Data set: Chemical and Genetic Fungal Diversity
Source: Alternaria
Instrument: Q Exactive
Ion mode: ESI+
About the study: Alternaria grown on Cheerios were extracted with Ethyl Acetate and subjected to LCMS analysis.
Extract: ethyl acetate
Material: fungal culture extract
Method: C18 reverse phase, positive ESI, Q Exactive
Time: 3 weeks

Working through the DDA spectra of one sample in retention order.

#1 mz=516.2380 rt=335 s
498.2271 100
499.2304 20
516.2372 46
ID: Level 4: C31H34NO6+.
Peaks: 498.2271 C31H32NO5+; 516.2372 C31H34NO6+ precursor

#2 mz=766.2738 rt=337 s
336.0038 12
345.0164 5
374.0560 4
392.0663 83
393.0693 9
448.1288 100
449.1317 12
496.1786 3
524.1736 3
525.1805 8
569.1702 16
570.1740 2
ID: No confident match or formula.

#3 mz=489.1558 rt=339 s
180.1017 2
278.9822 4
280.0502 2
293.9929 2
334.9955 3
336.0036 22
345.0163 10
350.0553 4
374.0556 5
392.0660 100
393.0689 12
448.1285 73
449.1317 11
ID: Unassigned.

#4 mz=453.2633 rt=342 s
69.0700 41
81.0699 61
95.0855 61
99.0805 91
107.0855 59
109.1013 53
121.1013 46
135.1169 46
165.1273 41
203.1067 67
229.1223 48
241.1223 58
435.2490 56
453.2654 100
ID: Ion formula C28H37O5+; adduct and structure open.
Peaks: 69.0700 C5H9+; 81.0699 C6H9+; 95.0855 C7H11+; 99.0805 C6H11O+; 107.0855 C8H11+; 109.1013 C8H13+; 135.1169 C10H15+; 165.1273 C11H17O+; 203.1067 C13H15O2+; 229.1223 C15H17O2+; 241.1223 C16H17O2+; 453.2654 C28H37O5+ precursor

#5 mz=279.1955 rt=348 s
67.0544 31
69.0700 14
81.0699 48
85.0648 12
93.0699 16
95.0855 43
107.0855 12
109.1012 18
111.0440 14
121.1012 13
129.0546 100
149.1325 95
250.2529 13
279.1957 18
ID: Ion formula C17H27O3+; adduct and structure open.
Peaks: 67.0544 C5H7+; 69.0700 C5H9+; 81.0699 C6H9+; 85.0648 C5H9O+; 93.0699 C7H9+; 95.0855 C7H11+; 107.0855 C8H11+; 109.1012 C8H13+; 111.0440 C6H7O2+; 129.0546 C6H9O3+; 149.1325 C11H17+; 279.1957 C17H27O3+ precursor

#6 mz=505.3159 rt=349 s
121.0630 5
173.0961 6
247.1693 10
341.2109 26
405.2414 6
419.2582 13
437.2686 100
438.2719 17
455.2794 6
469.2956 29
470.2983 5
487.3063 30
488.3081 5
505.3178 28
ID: C29H45O7+; most likely C29H44O7 as [M+H]+. No structure assigned.
Peaks: 173.0961 C12H13O+; 247.1693 C16H23O2+; 341.2109 C22H29O3+; 405.2414 C27H33O3+; 419.2582 C28H35O3+; 437.2686 C28H37O4+; 455.2794 C28H39O5+; 469.2956 C29H41O5+; 487.3063 C29H43O6+; 505.3178 C29H45O7+ precursor

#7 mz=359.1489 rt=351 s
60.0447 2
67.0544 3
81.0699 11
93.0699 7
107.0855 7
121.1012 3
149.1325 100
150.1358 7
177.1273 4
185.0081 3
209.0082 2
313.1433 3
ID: Ion formula C20H23O6+; adduct and structure open.
Peaks: 81.0699 C6H9+; 93.0699 C7H9+; 107.0855 C8H11+; 149.1325 C11H17+; 177.1273 C12H17O+

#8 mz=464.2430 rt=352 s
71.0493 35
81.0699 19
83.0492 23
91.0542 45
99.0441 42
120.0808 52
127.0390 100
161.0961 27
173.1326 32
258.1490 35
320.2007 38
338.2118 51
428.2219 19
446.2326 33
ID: Ion formula C28H34NO5+; adduct and structure open.
Peaks: 71.0493 C4H7O+; 81.0699 C6H9+; 83.0492 C5H7O+; 91.0542 C7H7+; 99.0441 C5H7O2+; 120.0808 C8H10N+; 127.0390 C6H7O3+; 161.0961 C11H13O+; 173.1326 C13H17+; 258.1490 C16H20NO2+; 320.2007 C22H26NO+; 338.2118 C22H28NO2+; 428.2219 C28H30NO3+; 446.2326 C28H32NO4+

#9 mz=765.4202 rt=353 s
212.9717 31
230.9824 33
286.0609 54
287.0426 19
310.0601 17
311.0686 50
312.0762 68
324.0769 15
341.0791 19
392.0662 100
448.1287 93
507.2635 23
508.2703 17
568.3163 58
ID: No confident match or formula.

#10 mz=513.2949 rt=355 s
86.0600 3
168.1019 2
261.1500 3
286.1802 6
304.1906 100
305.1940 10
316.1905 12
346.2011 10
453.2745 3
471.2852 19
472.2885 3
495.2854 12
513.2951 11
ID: Ion formula C29H41N2O6+; adduct and structure open.
Peaks: 286.1802 C18H24NO2+; 304.1906 C18H26NO3+; 316.1905 C19H26NO3+; 346.2011 C20H28NO4+; 471.2852 C27H39N2O5+; 495.2854 C29H39N2O5+; 513.2951 C29H41N2O6+ precursor

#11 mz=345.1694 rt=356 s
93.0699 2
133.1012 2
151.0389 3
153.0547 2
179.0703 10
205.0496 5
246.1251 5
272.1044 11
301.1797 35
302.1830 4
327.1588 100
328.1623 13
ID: Ion formula C20H25O5+; adduct and structure open.
Peaks: 179.0703 C10H11O3+; 205.0496 C11H9O4+; 272.1044 C16H16O4+•; 301.1797 C19H25O3+; 327.1588 C20H23O4+

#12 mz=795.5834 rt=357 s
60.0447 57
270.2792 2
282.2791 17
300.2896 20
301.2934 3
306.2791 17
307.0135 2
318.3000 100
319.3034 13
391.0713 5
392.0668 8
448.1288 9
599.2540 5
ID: No confident match or formula.

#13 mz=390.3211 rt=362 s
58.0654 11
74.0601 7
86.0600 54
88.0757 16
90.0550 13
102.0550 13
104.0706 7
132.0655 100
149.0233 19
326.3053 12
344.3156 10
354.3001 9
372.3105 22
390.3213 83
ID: C21H44NO5+; most likely C21H43NO5 as [M+H]+. No structure assigned.
Peaks: 58.0654 C3H8N+; 74.0601 C3H8NO+; 86.0600 C4H8NO+; 88.0757 C4H10NO+; 90.0550 C3H8NO2+; 102.0550 C4H8NO2+; 104.0706 C4H10NO2+; 132.0655 C5H10NO3+; 326.3053 C20H40NO2+; 344.3156 C20H42NO3+; 354.3001 C21H40NO3+; 372.3105 C21H42NO4+; 390.3213 C21H44NO5+ precursor

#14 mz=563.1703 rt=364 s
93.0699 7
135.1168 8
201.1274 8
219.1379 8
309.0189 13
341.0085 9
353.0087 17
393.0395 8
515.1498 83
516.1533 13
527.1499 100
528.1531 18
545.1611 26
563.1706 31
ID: Precursor ion composition C34H27O8+; no structure assigned.
Peaks: 93.0699 C7H9+; 135.1168 C10H15+; 201.1274 C14H17O+; 515.1498 C33H23O6+; 527.1499 C34H23O6+; 545.1611 C34H25O7+; 563.1706 C34H27O8+ precursor

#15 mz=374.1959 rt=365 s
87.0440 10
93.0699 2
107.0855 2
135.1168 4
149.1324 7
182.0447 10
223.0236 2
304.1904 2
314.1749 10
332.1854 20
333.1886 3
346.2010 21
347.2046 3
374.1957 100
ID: C21H28NO5+; most likely C21H27NO5 as [M+H]+. No structure assigned.
Possible structures for C21H27NO5 [M+H]+ (probability): CC(=O)OCCNc1cc(C2C(C)C=CC3CCCCC32)oc(=O)c1C=O (in silico) 13%; none of these 87%
Peaks: 87.0440 C4H7O2+; 93.0699 C7H9+; 107.0855 C8H11+; 135.1168 C10H15+; 149.1324 C11H17+; 182.0447 C8H8NO4+; 304.1904 C18H26NO3+; 314.1749 C19H24NO3+; 332.1854 C19H26NO4+; 346.2010 C20H28NO4+; 374.1957 C21H28NO5+ precursor

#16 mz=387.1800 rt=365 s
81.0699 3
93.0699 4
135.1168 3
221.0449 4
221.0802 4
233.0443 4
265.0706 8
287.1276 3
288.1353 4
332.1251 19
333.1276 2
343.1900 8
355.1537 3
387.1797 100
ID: Ion formula C22H27O6+; adduct and structure open.
Peaks: 81.0699 C6H9+; 93.0699 C7H9+; 135.1168 C10H15+; 221.0449 C11H9O5+; 221.0802 C12H13O4+; 233.0443 C12H9O5+; 265.0706 C13H13O6+; 287.1276 C17H19O4+; 288.1353 C17H20O4+•; 332.1251 C18H20O6+•; 343.1900 C21H27O4+; 355.1537 C21H23O5+; 387.1797 C22H27O6+ precursor

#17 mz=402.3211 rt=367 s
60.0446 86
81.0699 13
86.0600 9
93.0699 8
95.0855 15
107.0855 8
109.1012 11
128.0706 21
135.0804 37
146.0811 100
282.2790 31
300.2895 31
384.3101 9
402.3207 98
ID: Ion formula C22H44NO5+; adduct and structure open.
Peaks: 60.0446 C2H6NO+; 81.0699 C6H9+; 86.0600 C4H8NO+; 93.0699 C7H9+; 95.0855 C7H11+; 107.0855 C8H11+; 109.1012 C8H13+; 128.0706 C6H10NO2+; 135.0804 C9H11O+; 146.0811 C6H12NO3+; 282.2790 C18H36NO+; 300.2895 C18H38NO2+; 384.3101 C22H42NO4+; 402.3207 C22H44NO5+ precursor

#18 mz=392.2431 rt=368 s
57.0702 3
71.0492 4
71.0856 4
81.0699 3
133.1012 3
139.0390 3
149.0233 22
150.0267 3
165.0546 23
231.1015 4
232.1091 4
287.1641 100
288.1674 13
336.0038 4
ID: C22H34NO5+; most likely C22H30O5 as [M+NH4]+. No structure assigned.
Peaks: 71.0856 C5H11+; 149.0233 C8H5O3+; 165.0546 C9H9O3+; 287.1641 C18H23O3+

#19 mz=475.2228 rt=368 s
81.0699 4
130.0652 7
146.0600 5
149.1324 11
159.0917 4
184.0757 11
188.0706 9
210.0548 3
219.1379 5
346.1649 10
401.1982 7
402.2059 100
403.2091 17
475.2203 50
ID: C28H31N2O5+; most likely C28H30N2O5 as [M+H]+. No structure assigned.
Peaks: 130.0652 C9H8N+; 146.0600 C9H8NO+; 149.1324 C11H17+; 184.0757 C12H10NO+; 188.0706 C11H10NO2+; 219.1379 C14H19O2+; 346.1649 C19H24NO5+; 402.2059 C26H28NO3+; 475.2203 C28H31N2O5+ precursor

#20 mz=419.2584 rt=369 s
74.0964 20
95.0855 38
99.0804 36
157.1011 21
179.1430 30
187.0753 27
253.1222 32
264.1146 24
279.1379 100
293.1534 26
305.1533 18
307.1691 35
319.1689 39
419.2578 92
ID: Tentative composition C28H35O3+.
Peaks: 95.0855 C7H11+; 99.0804 C6H11O+; 157.1011 C12H13+; 179.1430 C12H19O+; 187.0753 C12H11O2+; 253.1222 C17H17O2+; 264.1146 C18H16O2+•; 279.1379 C19H19O2+; 293.1534 C20H21O2+; 305.1533 C21H21O2+; 307.1691 C21H23O2+; 319.1689 C22H23O2+; 419.2578 C28H35O3+ precursor
